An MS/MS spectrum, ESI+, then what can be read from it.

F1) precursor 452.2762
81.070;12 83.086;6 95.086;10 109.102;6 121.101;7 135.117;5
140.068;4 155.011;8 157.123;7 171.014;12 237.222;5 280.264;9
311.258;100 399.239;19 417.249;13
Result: lysophosphatidylethanolamine; LPE 16:1; C21H42NO7P; [M+H]+. Elutes at 11.0 min.
Peak assignments: 81.070 = C6H9+; 83.086 = C6H11+; 95.086 = C7H11+; 109.102 = C8H13+; 121.101 = C9H13+; 135.117 = C10H15+; 155.011 = C3H8O5P+; 157.123 = C9H17O2+; 237.222 = C16H29O+; 280.264 = C18H34NO+; 311.258 = C19H35O3+

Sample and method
Run details: a blank or control run
